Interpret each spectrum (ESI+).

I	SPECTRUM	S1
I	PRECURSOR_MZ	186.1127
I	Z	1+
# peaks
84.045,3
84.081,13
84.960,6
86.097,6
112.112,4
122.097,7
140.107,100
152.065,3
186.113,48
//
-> C9H16NO3+; most likely C9H15NO3 as [M+H]+. No structure assigned. RT = 2.2 min.
Fragment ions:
  84.081 = C5H10N+
  86.097 = C5H12N+
  122.097 = C8H12N+ loss of CH2O2 + H2O
  140.107 = C8H14NO+ loss of CH2O2
  186.113 = precursor

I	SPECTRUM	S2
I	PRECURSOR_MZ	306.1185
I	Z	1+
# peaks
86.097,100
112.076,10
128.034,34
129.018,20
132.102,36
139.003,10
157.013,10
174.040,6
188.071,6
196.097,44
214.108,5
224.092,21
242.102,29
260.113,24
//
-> Composition C12H20NO8+; not identified further. Likely class: Carboxylic acids and derivatives. RT = 1.9 min.
Fragment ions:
  86.097 = C5H12N+
  112.076 = C6H10NO+
  128.034 = C5H6NO3+
  129.018 = C5H5O4+
  132.102 = C6H14NO2+
  157.013 = C6H5O5+
  174.040 = C6H8NO5+
  188.071 = C11H10NO2+
  196.097 = C10H14NO3+
  214.108 = C10H16NO4+ loss of C2H4O4
  224.092 = C11H14NO4+ loss of CH6O4
  242.102 = C11H16NO5+ loss of CH2O2 + H2O
  260.113 = C11H18NO6+ loss of CH2O2

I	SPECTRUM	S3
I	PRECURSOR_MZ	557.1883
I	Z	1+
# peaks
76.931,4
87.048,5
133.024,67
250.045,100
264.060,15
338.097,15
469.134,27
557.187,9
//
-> No confident match or formula. RT = 3.2 min

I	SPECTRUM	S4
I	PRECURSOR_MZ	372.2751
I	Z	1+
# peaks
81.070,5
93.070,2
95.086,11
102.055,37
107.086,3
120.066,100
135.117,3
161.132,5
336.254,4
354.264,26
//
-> C20H38NO5+; most likely C20H37NO5 as [M+H]+. No structure assigned. RT = 4.4 min.
Candidates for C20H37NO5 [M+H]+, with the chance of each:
  CCCCCCCCC(=O)CCCCCCC(=O)NC(C(=O)O)C(C)O (in silico) 5%
  not listed 95%
Fragment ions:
  81.070 = C6H9+
  95.086 = C7H11+
  102.055 = C4H8NO2+
  120.066 = C4H10NO3+
  161.132 = C12H17+
  354.264 = C20H36NO4+ loss of H2O

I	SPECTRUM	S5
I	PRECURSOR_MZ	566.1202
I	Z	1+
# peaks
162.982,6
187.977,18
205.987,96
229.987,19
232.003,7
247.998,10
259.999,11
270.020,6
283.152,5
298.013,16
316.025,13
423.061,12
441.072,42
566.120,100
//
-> No annotation. RT = 3.6 min

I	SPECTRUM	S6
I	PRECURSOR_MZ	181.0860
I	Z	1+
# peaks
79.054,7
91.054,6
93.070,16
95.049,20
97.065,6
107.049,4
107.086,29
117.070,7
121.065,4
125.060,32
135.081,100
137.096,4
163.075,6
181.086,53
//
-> Composition C10H13O3+; not identified further. RT = 2.0 min.
Fragment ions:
  79.054 = C6H7+
  91.054 = C7H7+ loss of C3H6O3
  93.070 = C7H9+ loss of C3H4O3
  95.049 = C6H7O+ loss of C4H6O2
  97.065 = C6H9O+ loss of C4H4O2
  107.049 = C7H7O+ loss of C3H6O2
  107.086 = C8H11+ loss of C2H2O3
  117.070 = C9H9+ loss of CH2O2 + H2O
  121.065 = C8H9O+ loss of C2H4O2
  125.060 = C7H9O2+ loss of C3H4O
  135.081 = C9H11O+ loss of CH2O2
  137.096 = C9H13O+ loss of CO2
  163.075 = C10H11O2+ loss of H2O
  181.086 = precursor

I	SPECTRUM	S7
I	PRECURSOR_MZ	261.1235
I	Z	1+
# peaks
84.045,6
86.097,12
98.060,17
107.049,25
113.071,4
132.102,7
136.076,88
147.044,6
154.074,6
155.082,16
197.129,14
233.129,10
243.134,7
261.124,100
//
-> Tentative: cyclo(tyrosyl-prolyl) (C14H16N2O3, [M+H]+), OC1=NC(Cc2ccc(O)cc2)C(=O)N2CCCC12, or a close isomer. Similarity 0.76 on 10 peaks. RT = 1.5 min.
Fragment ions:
  98.060 = C5H8NO+
  107.049 = C7H7O+
  113.071 = C5H9N2O+
  136.076 = C8H10NO+
  147.044 = C9H7O2+
  155.082 = C7H11N2O2+
  233.129 = C13H17N2O2+ loss of CO
  261.124 = precursor

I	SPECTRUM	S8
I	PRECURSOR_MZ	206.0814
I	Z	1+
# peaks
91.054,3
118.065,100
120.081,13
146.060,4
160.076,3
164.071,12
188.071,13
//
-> C11H12NO3+; most likely C11H11NO3 as [M+H]+. No structure assigned. RT = 3.6 min.
Candidates, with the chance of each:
  2-acetamido-3-phenylprop-2-enoic acid, CC(=O)NC(=Cc1ccccc1)C(=O)O as [M+H]+ 16%
  2-acetamido-3-hydroxy-3-phenylpropanoic acid, CC(=O)NC(C(=O)O)C(O)c1ccccc1 as [M+H-H2O]+ 4%
  3-acetamido-2-phenylprop-2-enoic acid, CC(=O)NC=C(C(=O)O)c1ccccc1 as [M+H]+ 3%
  not listed 77%
Fragment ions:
  118.065 = C8H8N+ loss of C3H4O3
  120.081 = C8H10N+ loss of C3H2O3
  146.060 = C9H8NO+ loss of C2H4O2
  164.071 = C9H10NO2+ loss of C2H2O
  188.071 = C11H10NO2+ loss of H2O

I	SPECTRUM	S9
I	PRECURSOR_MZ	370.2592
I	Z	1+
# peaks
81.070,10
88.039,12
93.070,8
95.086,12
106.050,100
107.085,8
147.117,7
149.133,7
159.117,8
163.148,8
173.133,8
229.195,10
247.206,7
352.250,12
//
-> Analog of FA 18:2 amide of serine; mass difference +1.9793, +O -CH2. So [M+H]+ of C20H35NO5. The formula is firmer than the structure. RT = 3.5 min.
Fragment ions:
  81.070 = C6H9+
  88.039 = C3H6NO2+
  93.070 = C7H9+
  95.086 = C7H11+
  106.050 = C3H8NO3+
  107.085 = C8H11+
  147.117 = C11H15+
  149.133 = C11H17+
  163.148 = C12H19+
  247.206 = C17H27O+
  352.250 = C20H34NO4+ loss of H2O

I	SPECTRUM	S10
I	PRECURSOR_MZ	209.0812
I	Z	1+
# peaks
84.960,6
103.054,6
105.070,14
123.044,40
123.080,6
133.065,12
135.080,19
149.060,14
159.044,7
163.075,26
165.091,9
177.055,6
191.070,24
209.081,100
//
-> Composition C11H13O4+; not identified further. RT = 2.7 min.
Fragment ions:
  103.054 = C8H7+
  105.070 = C8H9+
  123.044 = C7H7O2+ loss of C4H6O2
  123.080 = C8H11O+ loss of C3H2O3
  133.065 = C9H9O+ loss of C2H4O3
  135.080 = C9H11O+ loss of C2H2O3
  149.060 = C9H9O2+ loss of C2H4O2
  159.044 = C10H7O2+ loss of CH6O2
  163.075 = C10H11O2+ loss of CH2O2
  165.091 = C10H13O2+ loss of CO2
  177.055 = C10H9O3+ loss of CH4O
  191.070 = C11H11O3+ loss of H2O
  209.081 = precursor

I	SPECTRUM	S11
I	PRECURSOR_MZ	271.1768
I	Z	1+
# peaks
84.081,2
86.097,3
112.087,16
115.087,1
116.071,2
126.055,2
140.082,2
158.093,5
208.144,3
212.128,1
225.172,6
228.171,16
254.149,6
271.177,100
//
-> C12H23N4O3+; most likely C12H22N4O3 as [M+H]+. No structure assigned. RT = 1.6 min.
Fragment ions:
  84.081 = C5H10N+
  86.097 = C5H12N+
  112.087 = C5H10N3+
  115.087 = C5H11N2O+
  116.071 = C5H10NO2+
  126.055 = C6H8NO2+
  140.082 = C6H10N3O+
  158.093 = C6H12N3O2+
  208.144 = C11H18N3O+ loss of CH5NO2
  212.128 = C11H18NO3+ loss of CH5N3
  225.172 = C11H21N4O+ loss of CH2O2
  228.171 = C11H22N3O2+ loss of HNCO
  254.149 = C12H20N3O3+ loss of NH3
  271.177 = precursor

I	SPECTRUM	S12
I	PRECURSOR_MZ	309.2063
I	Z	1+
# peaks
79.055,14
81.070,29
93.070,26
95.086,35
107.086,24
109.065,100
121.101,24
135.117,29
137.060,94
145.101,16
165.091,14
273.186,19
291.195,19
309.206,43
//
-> Composition C18H29O4+; not identified further. RT = 3.4 min.
Fragment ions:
  79.055 = C6H7+
  81.070 = C6H9+
  93.070 = C7H9+
  95.086 = C7H11+
  107.086 = C8H11+
  109.065 = C7H9O+
  121.101 = C9H13+
  135.117 = C10H15+
  137.060 = C8H9O2+
  145.101 = C11H13+
  165.091 = C10H13O2+
  273.186 = C18H25O2+ loss of 2 H2O
  291.195 = C18H27O3+ loss of H2O
  309.206 = precursor

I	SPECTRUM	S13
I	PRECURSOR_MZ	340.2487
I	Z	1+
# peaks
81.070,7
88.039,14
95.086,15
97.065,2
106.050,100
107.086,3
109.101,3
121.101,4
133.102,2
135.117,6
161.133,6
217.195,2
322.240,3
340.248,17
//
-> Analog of FA 18:2 amide of serine; mass difference -28.0313, -C2H4. Ion C19H34NO4+, neutral C19H33NO4. Likely change: C2H4 fewer (chain two carbons shorter). RT = 4.0 min.
Fragment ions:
  81.070 = C6H9+
  88.039 = C3H6NO2+
  95.086 = C7H11+
  97.065 = C6H9O+
  106.050 = C3H8NO3+
  107.086 = C8H11+
  109.101 = C8H13+
  121.101 = C9H13+
  133.102 = C10H13+
  135.117 = C10H15+
  161.133 = C12H17+
  217.195 = C16H25+
  340.248 = precursor

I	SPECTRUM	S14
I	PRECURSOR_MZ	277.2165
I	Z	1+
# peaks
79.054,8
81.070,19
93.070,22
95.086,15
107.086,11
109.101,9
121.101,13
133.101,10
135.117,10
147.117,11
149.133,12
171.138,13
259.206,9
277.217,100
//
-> Composition C18H29O2+; not identified further. RT = 4.2 min.
Fragment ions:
  79.054 = C6H7+
  81.070 = C6H9+
  93.070 = C7H9+
  95.086 = C7H11+
  107.086 = C8H11+
  109.101 = C8H13+
  121.101 = C9H13+
  133.101 = C10H13+
  135.117 = C10H15+
  147.117 = C11H15+
  149.133 = C11H17+
  171.138 = C10H19O2+
  259.206 = C18H27O+ loss of H2O
  277.217 = precursor

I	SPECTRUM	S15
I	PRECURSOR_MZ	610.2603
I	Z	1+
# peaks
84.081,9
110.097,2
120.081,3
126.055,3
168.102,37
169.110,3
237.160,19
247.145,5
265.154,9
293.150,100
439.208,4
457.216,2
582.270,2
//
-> Unassigned. RT = 3.2 min

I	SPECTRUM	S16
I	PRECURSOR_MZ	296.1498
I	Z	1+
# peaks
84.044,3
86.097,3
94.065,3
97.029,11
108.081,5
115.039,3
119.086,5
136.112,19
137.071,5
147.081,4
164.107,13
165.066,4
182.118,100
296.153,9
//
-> Composition C15H22NO5+; not identified further. RT = 2.5 min.
Fragment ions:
  97.029 = C5H5O2+
  108.081 = C7H10N+
  119.086 = C9H11+
  136.112 = C9H14N+
  164.107 = C10H14NO+
  182.118 = C10H16NO2+

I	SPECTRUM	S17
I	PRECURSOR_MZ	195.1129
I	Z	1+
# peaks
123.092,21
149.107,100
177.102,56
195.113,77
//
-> Composition C10H15N2O2+; not identified further. May be an in-source fragment. RT = 2.1 min.
Fragment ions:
  123.092 = C7H11N2+ loss of C3H4O2
  149.107 = C9H13N2+ loss of CH2O2
  177.102 = C10H13N2O+ loss of H2O
  195.113 = precursor

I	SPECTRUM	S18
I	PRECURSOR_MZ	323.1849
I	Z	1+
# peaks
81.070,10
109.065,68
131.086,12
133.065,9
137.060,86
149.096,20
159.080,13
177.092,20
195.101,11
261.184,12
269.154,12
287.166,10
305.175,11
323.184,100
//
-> Composition C18H27O5+; not identified further. RT = 3.4 min.
Fragment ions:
  81.070 = C6H9+
  109.065 = C7H9O+
  131.086 = C10H11+
  133.065 = C9H9O+
  137.060 = C8H9O2+
  149.096 = C10H13O+
  159.080 = C11H11O+
  177.092 = C11H13O2+
  195.101 = C11H15O3+
  261.184 = C17H25O2+ loss of CH2O3
  269.154 = C18H21O2+ loss of 3 H2O
  287.166 = C18H23O3+ loss of 2 H2O
  305.175 = C18H25O4+ loss of H2O
  323.184 = precursor

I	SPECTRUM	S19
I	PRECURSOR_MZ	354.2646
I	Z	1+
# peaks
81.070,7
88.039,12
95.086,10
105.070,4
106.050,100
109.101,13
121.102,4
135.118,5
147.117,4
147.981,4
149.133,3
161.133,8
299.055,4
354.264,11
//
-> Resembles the [M+H]+ spectrum of FA 18:2 amide of serine (m/z 368.2795); the precursor differs by -CH2. Formula C20H35NO4, [M+H]+. Suggests one CH2 fewer (demethylated form or lower homolog). The link is tentative. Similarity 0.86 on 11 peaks. RT = 4.5 min.
Fragment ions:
  81.070 = C6H9+
  88.039 = C3H6NO2+
  95.086 = C7H11+
  105.070 = C8H9+
  106.050 = C3H8NO3+
  109.101 = C8H13+
  121.102 = C9H13+
  135.118 = C10H15+
  147.117 = C11H15+
  149.133 = C11H17+
  161.133 = C12H17+
  354.264 = precursor

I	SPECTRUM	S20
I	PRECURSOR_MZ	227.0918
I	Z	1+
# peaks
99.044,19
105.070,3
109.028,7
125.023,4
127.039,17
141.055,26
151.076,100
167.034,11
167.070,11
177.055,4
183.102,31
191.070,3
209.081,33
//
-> C11H15O5+; most likely C11H14O5 as [M+H]+. No structure assigned. RT = 2.4 min.
Candidates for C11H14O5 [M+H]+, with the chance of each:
  COC1=CC(=O)OC2(C)OCC(C)C(O)=C12 18%
  Sarracenin, COC(=O)C1=COC2OC3CC1C2C(C)O3 11%
  COC(=O)C1=COC2OC3OC(C)CC2C13 6%
  COC(=O)C1=COC(C)C2COC(=O)CC12 3%
  not listed 62%
Fragment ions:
  99.044 = C5H7O2+
  109.028 = C6H5O2+
  127.039 = C6H7O3+
  141.055 = C7H9O3+ loss of C4H6O2
  151.076 = C9H11O2+ loss of C2H4O3
  167.034 = C8H7O4+ loss of C3H8O
  167.070 = C9H11O3+ loss of C2H4O2
  183.102 = C10H15O3+ loss of CO2
  209.081 = C11H13O4+ loss of H2O

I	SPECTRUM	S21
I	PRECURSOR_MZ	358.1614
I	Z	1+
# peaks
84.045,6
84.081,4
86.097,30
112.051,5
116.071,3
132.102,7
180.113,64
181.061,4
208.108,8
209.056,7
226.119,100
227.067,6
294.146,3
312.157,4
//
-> C15H24N3O7+; most likely C15H23N3O7 as [M+H]+. No structure assigned. RT = 1.8 min.
Fragment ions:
  84.045 = C4H6NO+
  86.097 = C5H12N+
  112.051 = C4H6N3O+
  132.102 = C6H14NO2+
  180.113 = C9H14N3O+
  208.108 = C10H14N3O2+
  209.056 = C9H9N2O4+
  226.119 = C10H16N3O3+
  227.067 = C9H11N2O5+

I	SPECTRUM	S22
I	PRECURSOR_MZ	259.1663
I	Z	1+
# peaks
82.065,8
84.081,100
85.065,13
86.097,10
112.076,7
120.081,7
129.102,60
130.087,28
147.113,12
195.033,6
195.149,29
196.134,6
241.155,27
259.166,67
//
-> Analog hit: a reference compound | CCCC=CC(=O)NC(CCCCN)C(=O)O | [M+H]+ | delta +15.9949 | +O. That gives C12H22N2O4 ([M+H]+). Treat the relationship as a lead only. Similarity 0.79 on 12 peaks. RT = 1.9 min.
Fragment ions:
  84.081 = C5H10N+
  85.065 = C5H9O+
  86.097 = C5H12N+
  112.076 = C6H10NO+
  129.102 = C6H13N2O+
  130.087 = C6H12NO2+
  147.113 = C6H15N2O2+
  196.134 = C11H18NO2+ loss of CH5NO2
  241.155 = C12H21N2O3+ loss of H2O
  259.166 = precursor

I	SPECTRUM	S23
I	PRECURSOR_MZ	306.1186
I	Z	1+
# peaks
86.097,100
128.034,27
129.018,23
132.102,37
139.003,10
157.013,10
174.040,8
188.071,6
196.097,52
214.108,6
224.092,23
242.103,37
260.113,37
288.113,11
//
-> Composition C12H20NO8+; not identified further. RT = 1.8 min.
Fragment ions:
  86.097 = C5H12N+
  128.034 = C5H6NO3+
  129.018 = C5H5O4+
  132.102 = C6H14NO2+
  157.013 = C6H5O5+
  174.040 = C6H8NO5+
  188.071 = C11H10NO2+
  196.097 = C10H14NO3+
  214.108 = C10H16NO4+ loss of C2H4O4
  224.092 = C11H14NO4+ loss of CH6O4
  242.103 = C11H16NO5+ loss of CH2O2 + H2O
  260.113 = C11H18NO6+ loss of CH2O2

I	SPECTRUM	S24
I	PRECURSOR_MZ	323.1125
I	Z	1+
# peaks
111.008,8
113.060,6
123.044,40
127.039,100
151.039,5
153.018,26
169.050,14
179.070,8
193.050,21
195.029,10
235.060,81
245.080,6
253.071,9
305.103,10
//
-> Composition C16H19O7+; not identified further. RT = 2.7 min.
Fragment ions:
  111.008 = C5H3O3+
  113.060 = C6H9O2+
  123.044 = C7H7O2+
  127.039 = C6H7O3+
  151.039 = C8H7O3+
  153.018 = C7H5O4+
  169.050 = C8H9O4+
  179.070 = C10H11O3+
  193.050 = C10H9O4+
  195.029 = C9H7O5+
  235.060 = C12H11O5+ loss of C4H8O2
  245.080 = C14H13O4+ loss of C2H6O3
  253.071 = C12H13O6+ loss of C4H6O
  305.103 = C16H17O6+ loss of H2O

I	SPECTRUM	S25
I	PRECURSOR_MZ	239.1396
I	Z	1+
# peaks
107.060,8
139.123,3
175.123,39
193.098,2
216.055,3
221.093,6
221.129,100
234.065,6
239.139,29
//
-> C12H19N2O3+; most likely C12H18N2O3 as [M+H]+. No structure assigned. Likely class: Carboxylic acids and derivatives. RT = 1.9 min.
Fragment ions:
  107.060 = C6H7N2+
  175.123 = C11H15N2+ loss of CH2O2 + H2O
  221.129 = C12H17N2O2+ loss of H2O
  239.139 = precursor

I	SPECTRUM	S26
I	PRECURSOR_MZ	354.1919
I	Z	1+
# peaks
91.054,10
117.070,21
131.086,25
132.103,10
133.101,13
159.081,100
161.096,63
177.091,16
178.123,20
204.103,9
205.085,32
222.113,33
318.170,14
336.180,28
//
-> C18H28NO6+; most likely C18H27NO6 as [M+H]+. No structure assigned. RT = 3.2 min.
Fragment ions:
  91.054 = C7H7+
  117.070 = C9H9+
  131.086 = C10H11+
  132.103 = C6H14NO2+
  133.101 = C10H13+
  159.081 = C11H11O+
  161.096 = C11H13O+
  177.091 = C11H13O2+
  178.123 = C11H16NO+
  204.103 = C12H14NO2+
  205.085 = C12H13O3+
  222.113 = C12H16NO3+
  318.170 = C18H24NO4+ loss of 2 H2O
  336.180 = C18H26NO5+ loss of H2O

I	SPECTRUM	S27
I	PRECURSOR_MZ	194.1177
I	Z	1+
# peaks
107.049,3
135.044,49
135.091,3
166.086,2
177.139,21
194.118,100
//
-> Composition C11H16NO2+; not identified further. RT = 1.6 min.
Fragment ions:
  107.049 = C7H7O+ loss of C4H9NO
  135.044 = C8H7O2+ loss of C3H9N
  166.086 = C9H12NO2+ loss of C2H4
  194.118 = precursor

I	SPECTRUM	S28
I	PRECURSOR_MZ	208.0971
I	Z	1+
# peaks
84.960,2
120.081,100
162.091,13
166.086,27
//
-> N-acetylphenylalanine, C11H13NO3, [M+H]+, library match (level 2). SMILES CC(=O)NC(Cc1ccccc1)C(=O)O. RT = 2.3 min.
Fragment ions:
  120.081 = C8H10N+ phenylalanine immonium
  162.091 = C10H12NO+ loss of CH2O2
  166.086 = C9H12NO2+ loss of C2H2O

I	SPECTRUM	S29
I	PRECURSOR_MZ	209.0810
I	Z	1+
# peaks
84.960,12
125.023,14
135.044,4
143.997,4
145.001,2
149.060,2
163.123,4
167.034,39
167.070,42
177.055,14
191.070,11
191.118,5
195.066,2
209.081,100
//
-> Composition C11H13O4+; not identified further. RT = 2.4 min.
Fragment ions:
  125.023 = C6H5O3+ loss of C5H8O
  135.044 = C8H7O2+ loss of C3H6O2
  149.060 = C9H9O2+ loss of C2H4O2
  167.034 = C8H7O4+ loss of C3H6
  167.070 = C9H11O3+ loss of C2H2O
  177.055 = C10H9O3+ loss of CH4O
  191.070 = C11H11O3+ loss of H2O
  195.066 = C10H11O4+ loss of CH2
  209.081 = precursor

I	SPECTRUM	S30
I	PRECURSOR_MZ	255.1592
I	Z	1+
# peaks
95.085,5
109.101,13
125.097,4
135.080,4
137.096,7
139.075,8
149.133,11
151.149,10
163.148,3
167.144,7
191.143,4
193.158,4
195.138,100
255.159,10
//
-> C14H23O4+; most likely C14H22O4 as [M+H]+. No structure assigned. RT = 4.2 min.
Fragment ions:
  95.085 = C7H11+
  109.101 = C8H13+
  137.096 = C9H13O+
  139.075 = C8H11O2+
  149.133 = C11H17+
  151.149 = C11H19+
  167.144 = C11H19O+ loss of C3H4O3
  191.143 = C13H19O+ loss of CH2O2 + H2O
  193.158 = C13H21O+ loss of CH2O3
  195.138 = C12H19O2+ loss of C2H4O2
  255.159 = precursor

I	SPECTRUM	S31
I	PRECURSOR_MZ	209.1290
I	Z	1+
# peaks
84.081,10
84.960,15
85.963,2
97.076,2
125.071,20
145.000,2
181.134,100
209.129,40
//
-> Composition C11H17N2O2+; not identified further. This ion alone may not settle the call. RT = 1.8 min.
Fragment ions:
  84.081 = C5H10N+
  125.071 = C6H9N2O+ loss of C5H8O
  181.134 = C10H17N2O+ loss of CO
  209.129 = precursor

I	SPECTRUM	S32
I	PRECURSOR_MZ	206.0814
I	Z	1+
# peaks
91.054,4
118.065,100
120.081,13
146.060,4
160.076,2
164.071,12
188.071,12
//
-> Composition C11H12NO3+; not identified further. RT = 3.2 min.
Fragment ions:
  118.065 = C8H8N+ loss of C3H4O3
  120.081 = C8H10N+ loss of C3H2O3
  164.071 = C9H10NO2+ loss of C2H2O
  188.071 = C11H10NO2+ loss of H2O

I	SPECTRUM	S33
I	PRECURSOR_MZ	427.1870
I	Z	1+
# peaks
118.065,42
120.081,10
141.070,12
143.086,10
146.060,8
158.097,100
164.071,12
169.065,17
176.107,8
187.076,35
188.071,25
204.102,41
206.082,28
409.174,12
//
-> C23H27N2O6+; most likely C23H26N2O6 as [M+H]+. No structure assigned. RT = 2.7 min.
Fragment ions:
  118.065 = C8H8N+
  120.081 = C8H10N+
  141.070 = C11H9+
  143.086 = C11H11+
  146.060 = C9H8NO+
  158.097 = C11H12N+
  164.071 = C9H10NO2+
  169.065 = C12H9O+
  176.107 = C11H14NO+
  187.076 = C12H11O2+
  188.071 = C11H10NO2+
  204.102 = C12H14NO2+
  206.082 = C11H12NO3+

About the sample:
Organism or sample type: Bacillus subtilis
Acquired on: Q Exactive
Study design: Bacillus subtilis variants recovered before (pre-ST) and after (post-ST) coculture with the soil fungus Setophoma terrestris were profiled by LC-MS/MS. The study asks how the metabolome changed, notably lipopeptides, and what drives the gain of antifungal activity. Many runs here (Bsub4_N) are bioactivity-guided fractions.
Dataset: Bacillus-Fungus interaction IV
